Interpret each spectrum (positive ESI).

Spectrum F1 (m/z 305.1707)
S (over 30%): 100.076 [C5H10NO+]; 146.081 [C6H12NO3+] | M (10 to 30%): 70.065 [C4H8N+]; 84.081 [C5H10N+]; 116.071 [C5H10NO2+]; 132.102 [C6H14NO2+]; 259.166 [C12H23N2O4+ (loss of CH2O2)]; 305.171 [precursor] | W (up to 10%): 52.921; 71.050 [C4H7O+]; 72.081 [C4H10N+]; 86.097 [C5H12N+]; 97.044; 101.079; 107.086 [C8H11+]; 109.065 [C7H9O+]; 128.071 [C6H10NO2+]; 146.001; 147.085; 158.117 [C8H16NO2+]; 160.134 [C8H18NO2+]; 193.880; 253.880; 277.028; 287.160 [C13H23N2O5+ (loss of H2O)]
Annotation: Likely formula C13H24N2O6 ([M+H]+, ion C13H25N2O6+). RT = 1.1 min.
Chance of each structure for C13H24N2O6 [M+H]+: CCC(C)C(NC(=O)C(NC(C)C(=O)O)C(C)O)C(=O)O (in silico), p=0.05; CCC(C)C(NC(=O)C(C)NC(C(=O)O)C(C)O)C(=O)O (in silico), p=0.05; something else, p=0.90

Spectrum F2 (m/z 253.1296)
S (over 30%): 70.065 [C4H8N+]; 253.130 [precursor] | M (10 to 30%): 122.097 [C8H12N+]; 165.102 [C9H13N2O+ (loss of C2H4N2O2)]; 166.086 [C9H12NO2+ (loss of C2H5N3O)]; 181.145 [C9H17N4+ (loss of C2O3)]; 236.103 [C11H14N3O3+ (loss of NH3)] | W (up to 10%): 68.050 [C4H6N+]; 72.081 [C4H10N+]; 80.050 [C5H6N+]; 87.044 [C4H7O2+]; 108.044 [C6H6NO+]; 112.087 [C5H10N3+]; 114.103 [C5H12N3+]; 120.081 [C8H10N+]; 132.081 [C9H10N+]; 147.092 [C9H11N2+]; 150.091 [C9H12NO+]; 162.091 [C10H12NO+ (loss of CH5N3O2)]; 164.118 [C9H14N3+ (loss of C2H3NO3)]; 190.087; 190.098 [C10H12N3O+ (loss of CH5NO2)]; 191.082 [C10H11N2O2+ (loss of CH6N2O)]; 193.098 [C10H13N2O2+ (loss of CH4N2O)]; 194.082 [C10H12NO3+ (loss of CH5N3)]; 208.097; 208.108 [C10H14N3O2+ (loss of CH3NO)]; 225.135 [C10H17N4O2+ (loss of CO)]
Annotation: Likely formula C11H16N4O3 ([M+H]+, ion C11H17N4O3+). Class: Carboxylic acids and derivatives. RT = 0.6 min

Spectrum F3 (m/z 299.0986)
S (over 30%): 183.052 [C6H7N4O3+] | M (10 to 30%): 70.066 [C4H8N+]; 84.081 [C5H10N+]; 117.055 [C5H9O3+] | W (up to 10%): 81.034 [C5H5O+]; 86.097; 87.044 [C4H7O2+]; 89.060 [C4H9O2+]; 99.044 [C5H7O2+]; 112.087; 116.071; 121.065; 130.086; 133.086; 146.811; 155.056; 170.021; 184.055; 185.796
Annotation: Likely formula C11H14N4O6 ([M+H]+, ion C11H15N4O6+). RT = 1.2 min.
Chance of each structure for C11H14N4O6 [M+H]+: Cn1c(=O)[nH]c(=O)c2[nH]c(=O)n(C3CC(O)C(CO)O3)c21, p=0.16; Cn1c(=O)c2[nH]c(=O)[nH]c2n(C2CC(O)C(CO)O2)c1=O (in silico), p=0.04; something else, p=0.80

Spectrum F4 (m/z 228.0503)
S (over 30%): 70.065; 84.045 [C4H6NO+]; 113.964; 139.039 [C7H7O3+ (loss of C2H3NO3)]; 154.050 [C7H8NO3+ (loss of C2H2O3)]; 182.045 [C8H8NO4+ (loss of CH2O2)]; 184.043; 228.050 [precursor] | M (10 to 30%): 74.024 [C2H4NO2+]; 111.044 [C6H7O2+]; 116.071; 126.055 [C6H8NO2+]; 138.055 [C7H8NO2+ (loss of C2H2O4)]; 186.040 [C7H8NO5+ (loss of C2H2O)]; 200.056 [C8H10NO5+ (loss of CO)]; 209.092 | W (up to 10%): 72.937; 84.081; 86.097; 96.044 [C5H6NO+]; 110.060 [C6H8NO+]; 114.055 [C5H8NO2+]; 124.040 [C6H6NO2+]; 131.975; 140.043; 156.066 [C7H10NO3+ (loss of C2O3)]; 168.029 [C7H6NO4+ (loss of C2H4O2)]; 181.097
Annotation: Likely formula C9H9NO6 ([M+H]+, ion C9H10NO6+). RT = 0.6 min

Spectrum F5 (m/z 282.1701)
S (over 30%): 196.134 [C11H18NO2+ (loss of C4H6O2)]; 282.170 [precursor] | M (10 to 30%): 87.044 [C4H7O2+] | W (up to 10%): 123.068; 134.097 [C9H12N+]; 165.115 [C10H15NO+•]; 167.056; 178.123; 197.137; 209.105; 220.133 [C13H18NO2+ (loss of C2H6O2)]; 251.151; 266.139 [C14H20NO4+ (loss of CH4)]
Annotation: Ion formula C15H24NO4+; adduct and structure open. RT = 0.9 min

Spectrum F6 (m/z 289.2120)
S (over 30%): 84.081 [C5H10N+]; 289.212 [precursor] | M (10 to 30%): 72.081 [C4H10N+]; 86.097 [C5H12N+]; 126.092 [C7H12NO+]; 130.087 [C6H12NO2+]; 131.082 [C5H11N2O2+]; 138.128 [C9H16N+]; 139.039 [C7H7O3+]; 142.948; 159.077 [C6H11N2O3+]; 201.160 [C10H21N2O2+ (loss of C4H8O2)]; 271.202 [C14H27N2O3+ (loss of H2O)] | W (up to 10%): 70.065 [C4H8N+]; 120.081 [C8H10N+]; 123.044 [C7H7O2+]; 132.102 [C6H14NO2+]; 143.118 [C7H15N2O+]; 147.045 [C9H7O2+]; 156.138 [C9H18NO+]; 175.119; 183.149 [C10H19N2O+]; 187.145 [C9H19N2O2+]; 205.990; 219.134 [C9H19N2O4+ (loss of C5H10)]; 219.171 [C10H23N2O3+ (loss of C4H6O)]; 248.901; 249.980
Annotation: Tentative composition C14H29N2O4+. RT = 0.9 min.
Chance of each structure for C14H28N2O4 [M+H]+: valinoctin B, CCC(C)CCC(N)C(O)C(=O)NC(C(=O)O)C(C)C, p=0.08; 8-[[(1S)-5-amino-1-carboxypentyl]amino]octanoic acid, NCCCCC(NCCCCCCCC(=O)O)C(=O)O, p=0.05; CCCCCC(O)CC(=O)NC(CCCCN)C(=O)O (in silico), p=0.04; something else, p=0.83

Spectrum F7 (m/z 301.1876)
S (over 30%): 127.076 [C7H11O2+]; 175.119 [C6H15N4O2+]; 301.188 [precursor] | M (10 to 30%): 60.056; 70.065 [C4H8N+]; 112.087 [C5H10N3+]; 116.071 [C5H10NO2+]; 158.092 [C6H12N3O2+] | W (up to 10%): 71.049; 72.081 [C4H10N+]; 81.070; 84.081 [C5H10N+]; 85.029; 86.097 [C5H12N+]; 109.065 [C7H9O+]; 112.076; 115.087 [C5H11N2O+]; 129.102; 130.098 [C5H12N3O+]; 140.071; 144.102; 158.118; 177.139; 223.144 [C12H19N2O2+ (loss of CH6N2O2)]; 241.155 [C12H21N2O3+ (loss of CH4N2O)]; 266.150; 283.176 [C13H23N4O3+ (loss of H2O)]; 284.161 [C13H22N3O4+ (loss of NH3)]
Annotation: Level 3: related to the [M+H]+ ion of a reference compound, CCCC=CC(=O)NC(CCCNC(=N)N)C(=O)O, with +CH2O (+30.0106 Da). Likely C13H24N4O4, observed as [M+H]+. The formula is firmer than the structure. RT = 1.0 min

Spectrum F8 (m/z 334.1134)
S (over 30%): 137.024 [C7H5O3+]; 155.034 [C7H7O4+] | M (10 to 30%): 85.029 [C4H5O2+] | W (up to 10%): 97.028; 137.060; 138.027; 145.050; 156.037
Annotation: Ion formula C13H20NO9+; adduct and structure open. RT = 0.8 min

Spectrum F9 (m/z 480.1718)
S (over 30%): 73.029 [C3H5O2+]; 85.029 [C4H5O2+]; 97.029 [C5H5O2+]; 115.039 [C5H7O3+]; 169.050 [C8H9O4+] | M (10 to 30%): 57.034 [C3H5O+]; 69.034 [C4H5O+]; 125.060 [C7H9O2+]; 127.039 [C6H7O3+]; 145.050 [C6H9O4+]; 151.039 [C8H7O3+]; 170.053; 171.065 [C8H11O4+] | W (up to 10%): 61.029 [C2H5O2+]; 74.032; 81.034; 87.044 [C4H7O2+]; 109.029; 111.044 [C6H7O2+]; 133.050 [C5H9O4+]; 139.039 [C7H7O3+]; 150.076; 163.039; 180.087 [C6H14NO5+]
Annotation: Likely formula C19H26O13 ([M+NH4]+, ion C19H30NO13+). RT = 0.6 min

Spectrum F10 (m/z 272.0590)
S (over 30%): 166.032 [C8H8NOS+]; 208.043 [C10H10NO2S+ (loss of CH2O2 + H2O)] | M (10 to 30%): 74.097; 84.960; 108.044 [C6H6NO+]; 124.040 [C6H6NO2+]; 140.017 [C6H6NOS+]; 156.066 [C7H10NO3+]; 209.046; 226.053 [C10H12NO3S+ (loss of CH2O2)]; 248.901 | W (up to 10%): 55.008; 86.097; 87.044 [C4H7O2+]; 111.044 [C6H7O2+]; 112.112; 125.994; 164.199; 220.906; 238.028; 266.910
Annotation: Likely formula C11H13NO5S ([M+H]+, ion C11H14NO5S+). RT = 1.4 min.
Chance of each structure for C11H13NO5S [M+H]+: CC(=O)Nc1ccc(O)c(SCC(O)C(=O)O)c1 (in silico), p=0.22; something else, p=0.78

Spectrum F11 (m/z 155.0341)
S (over 30%): 97.065; 113.964; 137.024 [C7H5O3+ (loss of H2O)] | M (10 to 30%): 72.937; 111.044 [C6H7O2+ (loss of CO2)] | W (up to 10%): 51.941; 65.039; 70.065; 81.070; 82.065; 93.070; 95.049; 95.086; 99.044 [C5H7O2+ (loss of C2O2)]; 109.029; 109.065; 109.101; 110.060; 110.072; 111.081; 127.087; 131.975; 136.076; 138.027; 138.092; 139.076; 149.962; 155.034 [precursor]
Annotation: Likely formula C7H6O4 ([M+H]+, ion C7H7O4+). RT = 0.8 min.
Chance of each structure for C7H6O4 [M+H]+: 2,5-dihydroxybenzoic acid, O=C(O)c1cc(O)ccc1O, p=0.11; 3,5-dihydroxybenzoic acid, O=C(O)c1cc(O)cc(O)c1, p=0.05; something else, p=0.84

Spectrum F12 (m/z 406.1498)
S (over 30%): 104.071 [C4H10NO2+]; 151.039 [C8H7O3+]; 303.086 [C16H15O6+] | M (10 to 30%): 86.097 [C5H12N+]; 87.044 [C4H7O2+]; 123.044 [C7H7O2+]; 153.055 [C8H9O3+]; 304.090; 323.196 | W (up to 10%): 55.018; 69.034; 84.081; 96.044; 97.029 [C5H5O2+]; 133.050; 139.039 [C7H7O3+]; 147.045 [C9H7O2+]; 152.043; 164.107 [C10H14NO+]; 181.050 [C9H9O4+]; 193.050 [C10H9O4+]; 210.113 [C11H16NO3+]; 227.092 [C11H15O5+]; 230.139; 371.218
Annotation: Likely formula C20H23NO8 ([M+H]+, ion C20H24NO8+). RT = 1.9 min.
Chance of each structure for C20H23NO8 [M+H]+: O=C(O)CCCNCc1c(O)cc(O)c2c1OC(c1ccc(O)c(O)c1)C(O)C2 (in silico), p=0.20; something else, p=0.80

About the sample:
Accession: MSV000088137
